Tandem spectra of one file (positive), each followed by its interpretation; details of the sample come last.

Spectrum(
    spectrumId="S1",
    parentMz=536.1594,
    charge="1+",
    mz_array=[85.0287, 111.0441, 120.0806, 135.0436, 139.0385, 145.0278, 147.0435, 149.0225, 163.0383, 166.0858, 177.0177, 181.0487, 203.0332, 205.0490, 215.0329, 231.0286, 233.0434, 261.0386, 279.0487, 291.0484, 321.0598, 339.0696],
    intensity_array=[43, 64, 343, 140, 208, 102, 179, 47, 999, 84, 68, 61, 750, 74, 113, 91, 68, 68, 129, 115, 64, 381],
    ann=["C4H5O2+", "C6H7O2+", "", "C8H7O2+", "C7H7O3+", "C9H5O2+", "C9H7O2+", "C8H5O3+", "C9H7O3+", "C9H12NO2+", "C9H5O4+", "C9H9O4+", "C11H7O4+", "C11H9O4+", "C12H7O4+", "C12H7O5+", "C12H9O5+", "C13H9O6+", "C13H11O7+", "", "", "C15H15O9+"]
)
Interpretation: The ion is C21H30NO15+. Collision energy 27.5.

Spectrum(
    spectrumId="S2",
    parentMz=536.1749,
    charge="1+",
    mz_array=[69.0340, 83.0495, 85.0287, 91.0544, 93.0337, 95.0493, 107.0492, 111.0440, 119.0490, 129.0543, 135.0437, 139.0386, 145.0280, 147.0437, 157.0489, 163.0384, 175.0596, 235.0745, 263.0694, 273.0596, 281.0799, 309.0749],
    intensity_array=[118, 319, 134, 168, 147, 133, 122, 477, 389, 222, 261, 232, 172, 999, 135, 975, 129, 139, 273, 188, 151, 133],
    ann=["C4H5O+", "C5H7O+", "C4H5O2+", "C7H7+", "C6H5O+", "C6H7O+", "C7H7O+", "C6H7O2+", "C8H7O+", "C6H9O3+", "C8H7O2+", "C7H7O3+", "C9H5O2+", "C9H7O2+", "C7H9O4+", "C9H7O3+", "C7H11O5+", "C16H11O2+", "C17H11O3+", "C11H13O8+", "C17H13O4+", "C18H13O5+"]
)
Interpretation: Likely formula C25H26O12 ([M+NH4]+, ion C25H30NO12+). Collision energy 27.5.
Structure candidates for C25H26O12 [M+NH4]+, most likely first: O=C(C=Cc1ccc(O)c(O)c1)OC1C(O)CC(O)(C(=O)O)CC1OC(O)C=Cc1ccc(O)c(O)c1 (0.11); O=C(O)C1C(c2ccc(O)cc2)C(C(=O)OC2CC(O)(C(=O)O)CC(O)C2O)C1c1ccc(O)c(O)c1 (in silico) (0.04); other (0.85)

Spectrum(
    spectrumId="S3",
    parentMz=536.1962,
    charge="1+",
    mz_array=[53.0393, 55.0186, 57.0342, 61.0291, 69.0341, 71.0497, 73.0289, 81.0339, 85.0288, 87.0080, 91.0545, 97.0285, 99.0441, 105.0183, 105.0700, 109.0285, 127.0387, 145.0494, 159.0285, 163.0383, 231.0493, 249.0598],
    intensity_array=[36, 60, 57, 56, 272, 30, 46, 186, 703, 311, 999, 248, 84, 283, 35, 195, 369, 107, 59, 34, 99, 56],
    ann=["", "C3H3O+", "C3H5O+", "C2H5O2+", "C4H5O+", "", "C3H5O2+", "C5H5O+", "C4H5O2+", "C3H3O3+", "C7H7+", "C5H5O2+", "C5H7O2+", "C3H5O4+", "", "C6H5O2+", "C6H7O3+", "C6H9O4+", "C6H7O5+", "", "C9H11O7+", "C9H13O8+"]
)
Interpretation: Likely formula C22H30O14 ([M+NH4]+, ion C22H34NO14+). Collision energy 27.5.

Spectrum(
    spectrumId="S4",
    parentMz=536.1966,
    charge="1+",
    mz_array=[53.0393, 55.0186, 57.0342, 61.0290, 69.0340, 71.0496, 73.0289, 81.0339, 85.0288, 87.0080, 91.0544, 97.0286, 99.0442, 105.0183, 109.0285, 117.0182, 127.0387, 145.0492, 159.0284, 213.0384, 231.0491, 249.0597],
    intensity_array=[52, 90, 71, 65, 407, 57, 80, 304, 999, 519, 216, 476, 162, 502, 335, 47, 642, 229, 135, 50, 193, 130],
    ann=["C4H5+", "C3H3O+", "C3H5O+", "C2H5O2+", "C4H5O+", "C4H7O+", "C3H5O2+", "C5H5O+", "C4H5O2+", "C3H3O3+", "C7H7+", "C5H5O2+", "C5H7O2+", "C3H5O4+", "C6H5O2+", "C4H5O4+", "C6H7O3+", "C6H9O4+", "C6H7O5+", "C9H9O6+", "C9H11O7+", "C9H13O8+"]
)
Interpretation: Likely formula C22H30O14 ([M+NH4]+, ion C22H34NO14+). Collision energy 27.5.

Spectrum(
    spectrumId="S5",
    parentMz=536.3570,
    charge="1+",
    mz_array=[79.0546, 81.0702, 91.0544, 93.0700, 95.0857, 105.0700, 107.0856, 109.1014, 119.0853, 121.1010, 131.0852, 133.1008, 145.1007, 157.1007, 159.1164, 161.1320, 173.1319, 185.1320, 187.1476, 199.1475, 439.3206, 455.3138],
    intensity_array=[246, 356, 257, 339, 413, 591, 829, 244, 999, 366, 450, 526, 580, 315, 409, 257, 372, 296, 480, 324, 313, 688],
    ann=["C6H7+", "C6H9+", "C7H7+", "C7H9+", "C7H11+", "C8H9+", "C8H11+", "C8H13+", "C9H11+", "C9H13+", "C10H11+", "C10H13+", "C11H13+", "C12H13+", "C12H15+", "C12H17+", "C13H17+", "C14H17+", "C14H19+", "C15H19+", "C29H43O3+ (loss of CH7NO4)", "C29H43O4+ (loss of CH7NO3)"]
)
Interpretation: Likely formula C30H46O7 ([M+NH4]+, ion C30H50NO7+). Collision energy 27.5.

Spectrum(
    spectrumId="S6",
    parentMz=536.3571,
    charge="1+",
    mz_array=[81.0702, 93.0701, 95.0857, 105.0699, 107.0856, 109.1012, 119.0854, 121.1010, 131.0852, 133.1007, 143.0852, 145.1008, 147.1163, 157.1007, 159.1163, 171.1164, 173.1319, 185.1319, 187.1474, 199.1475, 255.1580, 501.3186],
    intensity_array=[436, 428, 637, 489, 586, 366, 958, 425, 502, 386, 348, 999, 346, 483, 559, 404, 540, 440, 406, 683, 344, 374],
    ann=["C6H9+", "C7H9+", "C7H11+", "C8H9+", "C8H11+", "C8H13+", "C9H11+", "C9H13+", "C10H11+", "C10H13+", "C11H11+", "C11H13+", "C11H15+", "C12H13+", "C12H15+", "C13H15+", "C13H17+", "C14H17+", "C14H19+", "C15H19+", "C14H23O4+", ""]
)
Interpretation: Likely formula C30H46O7 ([M+NH4]+, ion C30H50NO7+). Collision energy 27.5.

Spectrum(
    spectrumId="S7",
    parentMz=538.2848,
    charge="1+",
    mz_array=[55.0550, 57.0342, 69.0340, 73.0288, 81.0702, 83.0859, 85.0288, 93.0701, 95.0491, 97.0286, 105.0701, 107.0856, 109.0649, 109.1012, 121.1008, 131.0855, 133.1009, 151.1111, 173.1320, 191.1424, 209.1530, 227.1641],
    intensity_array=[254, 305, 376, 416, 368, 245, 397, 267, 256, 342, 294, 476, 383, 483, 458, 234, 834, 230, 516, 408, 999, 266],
    ann=["C4H7+", "C3H5O+", "C4H5O+", "C3H5O2+", "C6H9+", "C6H11+", "C4H5O2+", "C7H9+", "C6H7O+", "C5H5O2+", "C8H9+", "C8H11+", "C7H9O+", "C8H13+", "C9H13+", "C10H11+", "C10H13+", "C10H15O+", "C13H17+", "C13H19O+", "C13H21O2+", "C13H23O3+"]
)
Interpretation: Likely formula C24H40O12 ([M+NH4]+, ion C24H44NO12+). Collision energy 27.5.

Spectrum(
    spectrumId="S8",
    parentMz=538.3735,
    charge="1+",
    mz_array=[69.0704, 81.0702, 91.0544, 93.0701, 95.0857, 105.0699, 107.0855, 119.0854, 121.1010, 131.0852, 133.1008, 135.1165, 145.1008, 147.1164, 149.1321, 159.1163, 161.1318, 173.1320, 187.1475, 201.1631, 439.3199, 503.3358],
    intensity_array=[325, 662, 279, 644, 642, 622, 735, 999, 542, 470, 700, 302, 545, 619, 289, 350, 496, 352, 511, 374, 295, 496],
    ann=["C5H9+", "C6H9+", "C7H7+", "C7H9+", "C7H11+", "C8H9+", "C8H11+", "C9H11+", "C9H13+", "C10H11+", "C10H13+", "C10H15+", "C11H13+", "C11H15+", "C11H17+", "C12H15+", "C12H17+", "C13H17+", "C14H19+", "C15H21+", "C29H43O3+ (loss of CH9NO4)", "C30H47O6+ (loss of H2O + NH3)"]
)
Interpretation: Likely formula C30H48O7 ([M+NH4]+, ion C30H52NO7+). Collision energy 27.5.

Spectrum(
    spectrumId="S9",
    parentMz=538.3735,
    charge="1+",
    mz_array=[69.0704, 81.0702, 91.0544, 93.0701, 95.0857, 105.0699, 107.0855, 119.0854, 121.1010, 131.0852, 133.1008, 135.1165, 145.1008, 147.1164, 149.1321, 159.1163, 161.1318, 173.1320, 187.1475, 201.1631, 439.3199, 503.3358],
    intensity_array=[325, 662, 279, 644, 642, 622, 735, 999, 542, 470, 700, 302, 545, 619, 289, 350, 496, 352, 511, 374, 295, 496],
    ann=["C5H9+", "C6H9+", "C7H7+", "C7H9+", "C7H11+", "C8H9+", "C8H11+", "C9H11+", "C9H13+", "C10H11+", "C10H13+", "C10H15+", "C11H13+", "C11H15+", "C11H17+", "C12H15+", "C12H17+", "C13H17+", "C14H19+", "C15H21+", "C29H43O3+ (loss of CH9NO4)", "C30H47O6+ (loss of H2O + NH3)"]
)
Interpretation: Likely formula C30H48O7 ([M+NH4]+, ion C30H52NO7+). Collision energy 27.5.

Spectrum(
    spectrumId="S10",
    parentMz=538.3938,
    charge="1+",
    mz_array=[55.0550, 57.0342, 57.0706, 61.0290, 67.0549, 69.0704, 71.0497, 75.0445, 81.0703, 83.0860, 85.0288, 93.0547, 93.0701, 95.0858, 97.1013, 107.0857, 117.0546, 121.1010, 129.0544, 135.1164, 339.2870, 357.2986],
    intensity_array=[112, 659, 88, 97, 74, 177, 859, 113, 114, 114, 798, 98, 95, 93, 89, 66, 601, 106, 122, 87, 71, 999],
    ann=["C4H7+", "C3H5O+", "C4H9+", "C2H5O2+", "C5H7+", "C5H9+", "C4H7O+", "C3H7O2+", "C6H9+", "C6H11+", "C4H5O2+", "C3H9O3+", "C7H9+", "C7H11+", "C7H13+", "C8H11+", "C5H9O3+", "C9H13+", "C6H9O3+", "C10H15+", "", "C21H41O4+"]
)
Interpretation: Likely formula C27H52O9 ([M+NH4]+, ion C27H56NO9+). Collision energy 27.5.

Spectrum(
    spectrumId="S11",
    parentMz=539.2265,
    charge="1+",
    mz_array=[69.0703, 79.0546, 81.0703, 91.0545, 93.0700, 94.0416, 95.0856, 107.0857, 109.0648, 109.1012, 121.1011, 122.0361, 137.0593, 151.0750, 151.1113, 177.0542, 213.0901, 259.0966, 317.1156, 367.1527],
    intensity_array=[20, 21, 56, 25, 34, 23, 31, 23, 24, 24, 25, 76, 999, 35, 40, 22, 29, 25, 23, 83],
    ann=["", "", "C6H9+", "", "", "", "", "", "", "", "", "", "C8H9O2+", "", "C10H15O+", "", "", "", "", "C22H23O5+"]
)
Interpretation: The ion is C30H35O9+. Collision energy 27.5.

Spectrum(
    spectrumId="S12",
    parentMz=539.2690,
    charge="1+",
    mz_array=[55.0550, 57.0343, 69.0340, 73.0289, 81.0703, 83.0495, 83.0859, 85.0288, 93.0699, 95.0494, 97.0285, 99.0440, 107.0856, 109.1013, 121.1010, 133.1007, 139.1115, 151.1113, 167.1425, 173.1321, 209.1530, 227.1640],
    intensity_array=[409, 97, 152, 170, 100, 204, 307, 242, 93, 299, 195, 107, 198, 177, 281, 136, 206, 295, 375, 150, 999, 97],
    ann=["C4H7+", "C3H5O+", "C4H5O+", "C3H5O2+", "C6H9+", "C5H7O+", "C6H11+", "C4H5O2+", "C7H9+", "C6H7O+", "C5H5O2+", "C5H7O2+", "C8H11+", "C8H13+", "C9H13+", "C10H13+", "C9H15O+", "C10H15O+", "C11H19O+", "C13H17+", "C13H21O2+", "C13H23O3+"]
)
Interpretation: The ion is C24H43O13+. Collision energy 27.5.

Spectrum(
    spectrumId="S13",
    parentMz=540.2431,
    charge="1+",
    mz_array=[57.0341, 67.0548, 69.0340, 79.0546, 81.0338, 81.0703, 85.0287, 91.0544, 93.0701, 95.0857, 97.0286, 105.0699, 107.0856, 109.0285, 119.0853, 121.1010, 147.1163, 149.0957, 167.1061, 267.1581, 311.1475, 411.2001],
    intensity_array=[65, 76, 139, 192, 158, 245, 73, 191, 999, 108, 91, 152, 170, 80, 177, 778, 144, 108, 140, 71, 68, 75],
    ann=["C3H5O+", "C5H7+", "C4H5O+", "C6H7+", "C5H5O+", "C6H9+", "C4H5O2+", "C7H7+", "C7H9+", "C7H11+", "C5H5O2+", "C8H9+", "C8H11+", "C6H5O2+", "C9H11+", "C9H13+", "C11H15+", "C10H13O+", "C10H15O2+", "C15H23O4+", "C16H23O6+", "C21H31O8+"]
)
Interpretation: Likely formula C26H34O11 ([M+NH4]+, ion C26H38NO11+). Collision energy 27.5.

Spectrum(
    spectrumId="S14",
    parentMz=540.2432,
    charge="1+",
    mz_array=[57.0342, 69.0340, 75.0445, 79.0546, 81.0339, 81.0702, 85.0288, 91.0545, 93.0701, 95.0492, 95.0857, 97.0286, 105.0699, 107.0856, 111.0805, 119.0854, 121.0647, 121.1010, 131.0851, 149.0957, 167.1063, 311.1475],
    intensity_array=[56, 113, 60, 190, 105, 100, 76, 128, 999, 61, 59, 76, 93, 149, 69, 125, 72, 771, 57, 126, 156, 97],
    ann=["C3H5O+", "C4H5O+", "C3H7O2+", "C6H7+", "C5H5O+", "C6H9+", "C4H5O2+", "C7H7+", "C7H9+", "C6H7O+", "C7H11+", "C5H5O2+", "C8H9+", "C8H11+", "C7H11O+", "C9H11+", "C8H9O+", "C9H13+", "C10H11+", "C10H13O+", "C10H15O2+", "C16H23O6+"]
)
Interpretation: Likely formula C26H34O11 ([M+NH4]+, ion C26H38NO11+). Collision energy 27.5.

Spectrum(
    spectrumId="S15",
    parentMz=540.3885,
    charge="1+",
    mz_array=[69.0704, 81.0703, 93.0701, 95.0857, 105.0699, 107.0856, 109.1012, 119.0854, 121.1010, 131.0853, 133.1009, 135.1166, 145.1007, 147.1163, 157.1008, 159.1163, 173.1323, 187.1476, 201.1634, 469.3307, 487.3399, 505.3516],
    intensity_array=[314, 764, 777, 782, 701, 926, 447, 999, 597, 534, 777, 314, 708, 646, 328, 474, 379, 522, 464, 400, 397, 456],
    ann=["C5H9+", "C6H9+", "C7H9+", "C7H11+", "C8H9+", "C8H11+", "C8H13+", "C9H11+", "C9H13+", "C10H11+", "C10H13+", "C10H15+", "C11H13+", "C11H15+", "C12H13+", "C12H15+", "C13H17+", "C14H19+", "C15H21+", "C30H45O4+ (loss of H9NO3)", "C30H47O5+ (loss of 2 H2O + NH3)", "C30H49O6+ (loss of H2O + NH3)"]
)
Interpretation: Likely formula C30H50O7 ([M+NH4]+, ion C30H54NO7+). Collision energy 27.5.

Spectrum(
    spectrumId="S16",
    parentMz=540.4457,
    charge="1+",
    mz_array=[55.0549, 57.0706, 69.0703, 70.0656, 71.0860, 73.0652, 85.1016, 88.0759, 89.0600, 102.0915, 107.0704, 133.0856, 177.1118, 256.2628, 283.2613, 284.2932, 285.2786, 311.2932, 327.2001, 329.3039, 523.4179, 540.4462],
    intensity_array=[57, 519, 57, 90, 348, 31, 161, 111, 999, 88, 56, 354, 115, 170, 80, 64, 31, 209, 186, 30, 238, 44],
    ann=["C4H7+", "C4H9+", "C5H9+", "", "C5H11+", "", "C6H13+", "", "", "", "C4H11O3+", "", "", "C16H34NO+", "", "", "", "", "C14H31O8+", "", "", "C28H62NO8+ precursor"]
)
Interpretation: Likely formula C28H58O8 ([M+NH4]+, ion C28H62NO8+). Likely class: Organooxygen compounds. Collision energy 27.5.
Structure candidates for C28H58O8 [M+NH4]+, most likely first: CCCCCCCCCCCCCCOCCOCCOCCOCCOCCOCCOCCO (0.44); other (0.56)

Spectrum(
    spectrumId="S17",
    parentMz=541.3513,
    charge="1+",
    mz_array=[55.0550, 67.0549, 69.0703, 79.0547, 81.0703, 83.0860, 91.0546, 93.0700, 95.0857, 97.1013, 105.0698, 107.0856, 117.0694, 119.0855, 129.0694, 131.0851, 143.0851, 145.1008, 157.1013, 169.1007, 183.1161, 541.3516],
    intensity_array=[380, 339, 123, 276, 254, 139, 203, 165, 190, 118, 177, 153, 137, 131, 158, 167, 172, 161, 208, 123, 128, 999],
    ann=["C4H7+", "C5H7+", "C5H9+", "C6H7+", "C6H9+", "C6H11+", "C7H7+", "C7H9+", "C7H11+", "C7H13+", "C8H9+", "C8H11+", "C9H9+", "C9H11+", "C10H9+", "C10H11+", "C11H11+", "C11H13+", "C12H13+", "C13H13+", "C14H15+", "C33H49O6+ precursor"]
)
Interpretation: The ion is C33H49O6+. Collision energy 27.5.

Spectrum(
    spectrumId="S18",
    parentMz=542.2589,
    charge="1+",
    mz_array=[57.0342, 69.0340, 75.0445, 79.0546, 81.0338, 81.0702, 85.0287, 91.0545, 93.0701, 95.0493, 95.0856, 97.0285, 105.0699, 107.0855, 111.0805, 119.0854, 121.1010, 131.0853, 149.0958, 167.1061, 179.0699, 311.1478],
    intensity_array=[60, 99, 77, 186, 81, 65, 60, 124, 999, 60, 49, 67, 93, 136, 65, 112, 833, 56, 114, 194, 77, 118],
    ann=["C3H5O+", "C4H5O+", "C3H7O2+", "C6H7+", "C5H5O+", "C6H9+", "C4H5O2+", "C7H7+", "C7H9+", "C6H7O+", "C7H11+", "C5H5O2+", "C8H9+", "C8H11+", "C7H11O+", "C9H11+", "C9H13+", "C10H11+", "C10H13O+", "C10H15O2+", "C10H11O3+", "C16H23O6+"]
)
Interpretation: Likely formula C26H36O11 ([M+NH4]+, ion C26H40NO11+). Collision energy 27.5.

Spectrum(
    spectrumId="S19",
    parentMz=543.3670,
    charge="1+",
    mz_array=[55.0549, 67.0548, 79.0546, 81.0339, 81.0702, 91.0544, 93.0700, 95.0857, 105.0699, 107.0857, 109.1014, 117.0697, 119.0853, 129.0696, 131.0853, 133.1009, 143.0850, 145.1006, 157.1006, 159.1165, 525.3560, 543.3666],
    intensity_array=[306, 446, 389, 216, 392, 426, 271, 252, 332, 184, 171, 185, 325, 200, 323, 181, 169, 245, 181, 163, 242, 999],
    ann=["C4H7+", "C5H7+", "C6H7+", "C5H5O+", "C6H9+", "C7H7+", "C7H9+", "C7H11+", "C8H9+", "C8H11+", "C8H13+", "C9H9+", "C9H11+", "C10H9+", "C10H11+", "C10H13+", "C11H11+", "C11H13+", "C12H13+", "C12H15+", "C33H49O5+ (loss of H2O)", "C33H51O6+ precursor"]
)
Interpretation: The ion is C33H51O6+. Collision energy 27.5.

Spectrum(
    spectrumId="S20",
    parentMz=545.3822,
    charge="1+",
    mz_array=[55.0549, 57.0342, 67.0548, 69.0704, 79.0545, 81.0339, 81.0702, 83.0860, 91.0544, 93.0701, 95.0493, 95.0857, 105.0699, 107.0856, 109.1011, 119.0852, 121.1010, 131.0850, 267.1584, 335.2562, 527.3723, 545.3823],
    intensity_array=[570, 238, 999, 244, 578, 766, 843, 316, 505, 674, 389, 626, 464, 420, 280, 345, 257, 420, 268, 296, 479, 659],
    ann=["C4H7+", "C3H5O+", "C5H7+", "C5H9+", "C6H7+", "C5H5O+", "C6H9+", "C6H11+", "C7H7+", "C7H9+", "C6H7O+", "C7H11+", "C8H9+", "C8H11+", "C8H13+", "C9H11+", "C9H13+", "C10H11+", "C15H23O4+", "", "C33H51O5+ (loss of H2O)", "C33H53O6+ precursor"]
)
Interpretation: The ion is C33H53O6+. Collision energy 27.5.

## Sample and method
Organism listed for the study: Nerium oleander
Instrument: Q Exactive
Study: Reference metabolome of Nerium oleander, several tissues, redundant spectra removed
